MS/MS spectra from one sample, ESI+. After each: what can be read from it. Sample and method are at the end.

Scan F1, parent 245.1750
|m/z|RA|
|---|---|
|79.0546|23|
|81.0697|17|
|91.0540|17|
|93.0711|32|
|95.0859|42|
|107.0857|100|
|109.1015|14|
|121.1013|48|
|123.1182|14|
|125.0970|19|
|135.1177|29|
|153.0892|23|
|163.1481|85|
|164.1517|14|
Likely formula C13H24O4 ([M+H]+, ion C13H25O4+). Confidence 0.93. tR 196 s.
Annotated peaks: 163.1481 = C12H19+ loss of CH6O4 | 135.1177 = C10H15+ | 125.0970 = C8H13O+ | 121.1013 = C9H13+ | 109.1015 = C8H13+ | 107.0857 = C8H11+ | 95.0859 = C7H11+ | 91.0540 = C7H7+ | 81.0697 = C6H9+ | 79.0546 = C6H7+

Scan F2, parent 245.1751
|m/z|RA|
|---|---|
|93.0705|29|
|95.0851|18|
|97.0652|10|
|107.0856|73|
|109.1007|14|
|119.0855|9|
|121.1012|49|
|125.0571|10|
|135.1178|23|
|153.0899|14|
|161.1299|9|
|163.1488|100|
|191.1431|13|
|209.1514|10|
Likely formula C13H24O4 ([M+H]+, ion C13H25O4+). Confidence 0.94. tR 198 s.
Annotated peaks: 191.1431 = C13H19O+ loss of 3 H2O | 163.1488 = C12H19+ loss of CH6O4 | 135.1178 = C10H15+ | 121.1012 = C9H13+ | 119.0855 = C9H11+ | 109.1007 = C8H13+ | 107.0856 = C8H11+ | 97.0652 = C6H9O+ | 95.0851 = C7H11+ | 93.0705 = C7H9+

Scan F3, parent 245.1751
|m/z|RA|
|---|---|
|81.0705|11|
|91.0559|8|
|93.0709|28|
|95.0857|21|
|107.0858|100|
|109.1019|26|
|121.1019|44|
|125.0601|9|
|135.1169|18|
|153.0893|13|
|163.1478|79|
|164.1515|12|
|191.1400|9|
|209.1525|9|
Likely formula C13H24O4 ([M+H]+, ion C13H25O4+). Confidence 0.94. tR 207 s.
Annotated peaks: 163.1478 = C12H19+ loss of CH6O4 | 135.1169 = C10H15+ | 125.0601 = C7H9O2+ | 121.1019 = C9H13+ | 109.1019 = C8H13+ | 107.0858 = C8H11+ | 95.0857 = C7H11+ | 93.0709 = C7H9+ | 81.0705 = C6H9+

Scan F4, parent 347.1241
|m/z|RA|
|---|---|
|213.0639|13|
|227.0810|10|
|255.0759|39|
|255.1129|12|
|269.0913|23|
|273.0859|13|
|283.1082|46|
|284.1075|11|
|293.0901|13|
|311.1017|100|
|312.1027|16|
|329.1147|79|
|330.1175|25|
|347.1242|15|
Likely formula C17H18N2O6 ([M+H]+, ion C17H19N2O6+). Confidence 0.86. tR 208 s.
Annotated peaks: 347.1242 = C17H19N2O6+ (precursor) | 329.1147 = C17H17N2O5+ loss of H2O | 311.1017 = C17H15N2O4+ loss of 2 H2O | 293.0901 = C14H15NO6+• | 283.1082 = C16H15N2O3+ loss of CH2O2 + H2O | 269.0913 = C15H13N2O3+ loss of C2H6O3 | 255.1129 = C15H15N2O2+ loss of C2H4O4 | 255.0759 = C14H11N2O3+ loss of C3H8O3 | 227.0810 = C13H11N2O2+ | 213.0639 = C9H11NO5+•
Candidates for C17H18N2O6 [M+H]+, with the chance of each: O=Cc1cc(CCC(=O)O)c(Cc2[nH]c(C=O)cc2CCC(=O)O)[nH]1: 0.20 | something else: 0.80

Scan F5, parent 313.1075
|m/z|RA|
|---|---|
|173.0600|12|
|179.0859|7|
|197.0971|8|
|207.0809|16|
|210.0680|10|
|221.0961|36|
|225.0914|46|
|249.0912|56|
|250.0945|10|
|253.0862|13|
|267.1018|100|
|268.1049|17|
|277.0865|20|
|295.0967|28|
Ion formula C18H17O5+; adduct and structure open. Confidence 1.00. tR 222 s.
Annotated peaks: 295.0967 = C18H15O4+ loss of H2O | 277.0865 = C18H13O3+ loss of 2 H2O | 267.1018 = C17H15O3+ loss of CH2O2 | 253.0862 = C16H13O3+ loss of C2H4O2 | 249.0912 = C17H13O2+ loss of CH2O2 + H2O | 225.0914 = C15H13O2+ loss of C3H4O3 | 221.0961 = C16H13O+ loss of C2H4O4 | 210.0680 = C14H10O2+• | 207.0809 = C15H11O+ | 197.0971 = C14H13O+ | 179.0859 = C14H11+ | 173.0600 = C11H9O2+

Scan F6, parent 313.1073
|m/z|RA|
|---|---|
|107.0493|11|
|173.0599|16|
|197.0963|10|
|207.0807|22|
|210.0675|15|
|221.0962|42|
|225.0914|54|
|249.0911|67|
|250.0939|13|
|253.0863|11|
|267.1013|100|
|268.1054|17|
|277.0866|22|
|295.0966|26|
Ion formula C18H17O5+; adduct and structure open. Confidence 1.00. tR 224 s.
Annotated peaks: 295.0966 = C18H15O4+ loss of H2O | 277.0866 = C18H13O3+ loss of 2 H2O | 267.1013 = C17H15O3+ loss of CH2O2 | 253.0863 = C16H13O3+ loss of C2H4O2 | 249.0911 = C17H13O2+ loss of CH2O2 + H2O | 225.0914 = C15H13O2+ loss of C3H4O3 | 221.0962 = C16H13O+ loss of C2H4O4 | 210.0675 = C14H10O2+• | 207.0807 = C15H11O+ | 197.0963 = C14H13O+ | 173.0599 = C11H9O2+ | 107.0493 = C7H7O+

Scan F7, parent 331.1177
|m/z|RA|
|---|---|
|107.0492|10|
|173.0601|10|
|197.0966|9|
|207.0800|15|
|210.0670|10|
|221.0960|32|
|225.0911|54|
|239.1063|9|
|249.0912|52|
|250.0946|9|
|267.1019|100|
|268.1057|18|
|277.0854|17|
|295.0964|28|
Likely formula C18H18O6 ([M+H]+, ion C18H19O6+). Confidence 1.00. tR 224 s.
Annotated peaks: 295.0964 = C18H15O4+ loss of 2 H2O | 277.0854 = C18H13O3+ loss of 3 H2O | 267.1019 = C17H15O3+ loss of CH2O2 + H2O | 249.0912 = C17H13O2+ loss of CH6O4 | 239.1063 = C16H15O2+ loss of C2H4O4 | 225.0911 = C15H13O2+ | 221.0960 = C16H13O+ | 207.0800 = C15H11O+ | 197.0966 = C14H13O+ | 173.0601 = C11H9O2+ | 107.0492 = C7H7O+

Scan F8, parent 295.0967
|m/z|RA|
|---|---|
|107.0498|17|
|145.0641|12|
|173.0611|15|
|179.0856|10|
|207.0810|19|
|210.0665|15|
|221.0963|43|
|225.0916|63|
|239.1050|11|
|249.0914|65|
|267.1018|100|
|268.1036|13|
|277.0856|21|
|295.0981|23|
Ion formula C18H15O4+; adduct and structure open. Confidence 1.00. tR 225 s.
Annotated peaks: 295.0981 = C18H15O4+ (precursor) | 277.0856 = C18H13O3+ loss of H2O | 267.1018 = C17H15O3+ loss of CO | 249.0914 = C17H13O2+ loss of CH2O2 | 225.0916 = C15H13O2+ loss of C3H2O2 | 221.0963 = C16H13O+ loss of C2H2O3 | 207.0810 = C15H11O+ loss of C3H4O3 | 179.0856 = C14H11+ | 145.0641 = C10H9O+ | 107.0498 = C7H7O+

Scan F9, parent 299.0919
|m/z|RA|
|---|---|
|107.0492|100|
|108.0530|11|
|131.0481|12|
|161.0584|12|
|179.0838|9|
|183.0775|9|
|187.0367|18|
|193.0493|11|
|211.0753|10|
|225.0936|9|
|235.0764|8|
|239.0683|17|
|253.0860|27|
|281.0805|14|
Ion formula C17H15O5+; adduct and structure open. Confidence 0.99. tR 228 s.
Annotated peaks: 281.0805 = C17H13O4+ loss of H2O | 253.0860 = C16H13O3+ loss of CH2O2 | 235.0764 = C16H11O2+ loss of CH2O2 + H2O | 211.0753 = C14H11O2+ loss of C3H4O3 | 193.0493 = C10H9O4+ | 107.0492 = C7H7O+
Candidates for C17H14O5 [M+H]+, with the chance of each: O=C1C=C(c2ccc(O)cc2O)C(Cc2ccc(O)cc2)O1: 0.39 | Eutypoid C, O=C1OCC(Cc2ccc(O)c(O)c2)=C1c1ccc(O)cc1: 0.03 | something else: 0.58

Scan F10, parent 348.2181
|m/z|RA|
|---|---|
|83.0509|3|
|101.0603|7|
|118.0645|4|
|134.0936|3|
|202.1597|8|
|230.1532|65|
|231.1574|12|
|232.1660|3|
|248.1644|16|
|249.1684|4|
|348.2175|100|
Ion formula C20H30NO4+; adduct and structure open. Confidence 0.99. tR 229 s.
Annotated peaks: 348.2175 = C20H30NO4+ (precursor) | 248.1644 = C15H22NO2+ | 230.1532 = C15H20NO+ | 202.1597 = C14H20N+ | 118.0645 = C8H8N+ | 101.0603 = C5H9O2+

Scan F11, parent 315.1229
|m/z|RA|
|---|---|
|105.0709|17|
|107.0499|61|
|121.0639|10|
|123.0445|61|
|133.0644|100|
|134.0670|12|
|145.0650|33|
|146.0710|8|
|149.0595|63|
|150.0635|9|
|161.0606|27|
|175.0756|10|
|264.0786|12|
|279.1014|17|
Likely formula C18H18O5 ([M+H]+, ion C18H19O5+). Confidence 0.91. tR 232 s.
Annotated peaks: 279.1014 = C18H15O3+ loss of 2 H2O | 264.0786 = C17H12O3+• | 175.0756 = C11H11O2+ | 161.0606 = C10H9O2+ | 149.0595 = C9H9O2+ | 145.0650 = C10H9O+ | 133.0644 = C9H9O+ | 107.0499 = C7H7O+ | 105.0709 = C8H9+
Candidates for C18H18O5 [M+H]+, with the chance of each: 5-Hydroxyenterolactone, O=C1OCC(Cc2cccc(O)c2)C1Cc1cc(O)cc(O)c1: 0.21 | 4'-Hydroxyenterolactone, O=C1OCC(Cc2ccc(O)c(O)c2)C1Cc1cccc(O)c1: 0.10 | 4-Hydroxyenterolactone, O=C1OCC(Cc2cccc(O)c2)C1Cc1ccc(O)c(O)c1: 0.08 | 2-Hydroxyenterolactone, O=C1OCC(Cc2cccc(O)c2)C1Cc1cccc(O)c1O: 0.04 | 6-Hydroxyenterolactone, O=C1OCC(Cc2cccc(O)c2)C1Cc1cc(O)ccc1O: 0.04 | something else: 0.53

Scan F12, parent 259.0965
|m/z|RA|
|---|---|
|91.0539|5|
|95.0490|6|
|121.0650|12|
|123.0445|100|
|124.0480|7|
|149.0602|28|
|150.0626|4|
Likely formula C15H14O4 ([M+H]+, ion C15H15O4+). Confidence 0.97. tR 240 s.
Annotated peaks: 149.0602 = C9H9O2+ | 121.0650 = C8H9O+ | 95.0490 = C6H7O+ | 91.0539 = C7H7+
Candidates for C15H14O4 [M+H]+, with the chance of each: Demethylvestitol, Oc1ccc(C2COc3cc(O)ccc3C2)c(O)c1: 0.35 | 3'-Hydroxyequol, Oc1ccc2c(c1)OCC(c1ccc(O)c(O)c1)C2: 0.03 | something else: 0.62

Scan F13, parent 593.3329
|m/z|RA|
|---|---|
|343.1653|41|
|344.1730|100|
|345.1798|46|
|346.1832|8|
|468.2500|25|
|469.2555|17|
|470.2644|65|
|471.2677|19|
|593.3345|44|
Likely formula C33H44N4O6 ([M+H]+, ion C33H45N4O6+). Confidence 0.98. tR 248 s.
Annotated peaks: 593.3345 = C33H45N4O6+ (precursor) | 470.2644 = C26H36N3O5+ | 469.2555 = C26H35N3O5+• | 468.2500 = C26H34N3O5+ | 345.1798 = C19H25N2O4+ | 344.1730 = C19H24N2O4+• | 343.1653 = C19H23N2O4+
Candidates for C33H44N4O6 [M+H]+, with the chance of each: Urobilinogen, CCC1=C(C)C(Cc2[nH]c(Cc3[nH]c(CC4NC(=O)C(C)=C4CC)c(C)c3CCC(=O)O)c(CCC(=O)O)c2C)NC1=O: 0.49 | CCC1=C(C)C(Cc2[nH]c(Cc3[nH]c(CC4NC(=O)C(CC)=C4C)c(C)c3CCC(=O)O)c(CCC(=O)O)c2C)NC1=O: 0.03 | CCC=C(C)C(Cc1[nH]c(C=C2N=C(CC3NC(=O)C(C)=C3CC)C(C)=C2CCC(=O)O)c(CCC(=O)O)c1C)NC=O: 0.03 | something else: 0.45

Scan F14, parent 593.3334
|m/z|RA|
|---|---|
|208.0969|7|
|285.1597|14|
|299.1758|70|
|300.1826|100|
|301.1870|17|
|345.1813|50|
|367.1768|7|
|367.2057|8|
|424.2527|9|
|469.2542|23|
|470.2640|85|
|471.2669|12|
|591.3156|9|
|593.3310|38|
Likely formula C33H44N4O6 ([M+H]+, ion C33H45N4O6+). Class: Tetrapyrroles and derivatives. Confidence 0.94. tR 258 s.
Annotated peaks: 593.3310 = C33H45N4O6+ (precursor) | 470.2640 = C26H36N3O5+ | 367.2057 = C27H27O+ | 367.1768 = C20H23N4O3+ | 345.1813 = C19H25N2O4+ | 300.1826 = C18H24N2O2+• | 299.1758 = C18H23N2O2+ | 285.1597 = C17H21N2O2+ | 208.0969 = C11H14NO3+
Candidates for C33H44N4O6 [M+H]+, with the chance of each: Urobilinogen, CCC1=C(C)C(Cc2[nH]c(Cc3[nH]c(CC4NC(=O)C(C)=C4CC)c(C)c3CCC(=O)O)c(CCC(=O)O)c2C)NC1=O: 0.49 | CCC=C(C)C(Cc1[nH]c(C=C2N=C(CC3NC(=O)C(C)=C3CC)C(C)=C2CCC(=O)O)c(CCC(=O)O)c1C)NC=O: 0.04 | something else: 0.47

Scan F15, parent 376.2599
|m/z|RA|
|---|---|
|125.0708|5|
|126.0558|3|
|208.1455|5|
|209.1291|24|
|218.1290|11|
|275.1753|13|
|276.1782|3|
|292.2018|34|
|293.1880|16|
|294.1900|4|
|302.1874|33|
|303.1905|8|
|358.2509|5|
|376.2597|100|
Ion formula C21H34N3O3+; adduct and structure open. Confidence 0.94. tR 328 s.
Annotated peaks: 376.2597 = C21H34N3O3+ (precursor) | 358.2509 = C21H32N3O2+ loss of H2O | 302.1874 = C17H24N3O2+ loss of C4H10O | 293.1880 = C19H23N3+• | 292.2018 = C16H26N3O2+ loss of C5H8O | 275.1753 = C16H23N2O2+ | 218.1290 = C12H16N3O+ | 209.1291 = C11H17N2O2+ | 208.1455 = C11H18N3O+ | 126.0558 = C6H8NO2+ | 125.0708 = C6H9N2O+

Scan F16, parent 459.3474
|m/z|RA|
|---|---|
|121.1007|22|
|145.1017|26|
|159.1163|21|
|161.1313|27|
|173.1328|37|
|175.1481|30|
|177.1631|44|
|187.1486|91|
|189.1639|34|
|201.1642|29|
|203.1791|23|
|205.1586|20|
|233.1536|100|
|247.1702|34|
Likely formula C29H46O4 ([M+H]+, ion C29H47O4+). Confidence 0.98. tR 355 s.
Annotated peaks: 247.1702 = C16H23O2+ | 233.1536 = C15H21O2+ | 205.1586 = C14H21O+ | 203.1791 = C15H23+ | 201.1642 = C15H21+ | 189.1639 = C14H21+ | 187.1486 = C14H19+ | 177.1631 = C13H21+ | 175.1481 = C13H19+ | 173.1328 = C13H17+ | 159.1163 = C12H15+ | 145.1017 = C11H13+ | 121.1007 = C9H13+

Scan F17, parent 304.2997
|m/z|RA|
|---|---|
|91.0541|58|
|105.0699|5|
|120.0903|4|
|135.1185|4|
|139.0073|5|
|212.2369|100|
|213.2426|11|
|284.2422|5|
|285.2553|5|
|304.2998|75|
[M]+ of C21H38N: Benzododecinium, CCCCCCCCCCCC[N+](C)(C)Cc1ccccc1, or an isomer much like it. Class: Benzene and substituted derivatives. Confidence 0.95. tR 373 s.
Annotated peaks: 304.2998 = C21H38N+ (precursor) | 212.2369 = C14H30N+ loss of C7H8 | 105.0699 = C8H9+ | 91.0541 = C7H7+
Candidates for C21H38N [M]+, with the chance of each: Benzododecinium, CCCCCCCCCCCC[N+](C)(C)Cc1ccccc1: 0.95 | something else: 0.05

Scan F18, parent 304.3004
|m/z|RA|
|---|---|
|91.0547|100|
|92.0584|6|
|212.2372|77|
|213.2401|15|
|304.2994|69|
[M]+ of C21H38N: Benzododecinium, CCCCCCCCCCCC[N+](C)(C)Cc1ccccc1, or an isomer much like it. Confidence 0.95. tR 377 s.
Annotated peaks: 304.2994 = C21H38N+ (precursor) | 212.2372 = C14H30N+ loss of C7H8 | 91.0547 = C7H7+
Candidates for C21H38N [M]+, with the chance of each: Benzododecinium, CCCCCCCCCCCC[N+](C)(C)Cc1ccccc1: 0.95 | something else: 0.05

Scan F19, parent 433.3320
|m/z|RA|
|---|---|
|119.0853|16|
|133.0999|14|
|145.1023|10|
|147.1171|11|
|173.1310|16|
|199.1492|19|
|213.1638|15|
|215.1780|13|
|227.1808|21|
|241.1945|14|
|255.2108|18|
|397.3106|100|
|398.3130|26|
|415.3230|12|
Ion formula C27H45O4+; adduct and structure open. Confidence 1.00. tR 389 s.
Annotated peaks: 415.3230 = C27H43O3+ loss of H2O | 397.3106 = C27H41O2+ loss of 2 H2O | 255.2108 = C19H27+ | 241.1945 = C18H25+ | 213.1638 = C16H21+ | 199.1492 = C15H19+ | 147.1171 = C11H15+ | 145.1023 = C11H13+ | 119.0853 = C9H11+

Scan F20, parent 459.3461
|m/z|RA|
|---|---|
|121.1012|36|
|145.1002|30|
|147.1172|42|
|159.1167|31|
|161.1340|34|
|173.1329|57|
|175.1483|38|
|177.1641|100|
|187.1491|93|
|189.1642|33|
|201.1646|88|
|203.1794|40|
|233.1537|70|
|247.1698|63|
Likely formula C29H46O4 ([M+H]+, ion C29H47O4+). Confidence 0.98. tR 391 s.
Annotated peaks: 247.1698 = C16H23O2+ | 233.1537 = C15H21O2+ | 203.1794 = C15H23+ | 201.1646 = C15H21+ | 189.1642 = C14H21+ | 187.1491 = C14H19+ | 177.1641 = C13H21+ | 175.1483 = C13H19+ | 173.1329 = C13H17+ | 159.1167 = C12H15+ | 147.1172 = C11H15+ | 121.1012 = C9H13+

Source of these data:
Sample origin: Ceratotherium simum simum
MS platform: maXis
Study design: Untargeted metabolomics of fecal extracts from southern white rhinoceros sampled as numbered animals and wells.
Extract: methanol
Method: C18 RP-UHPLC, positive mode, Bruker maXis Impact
Material: feces
Project: SD Zoo - TheWilds - Maxis
Repository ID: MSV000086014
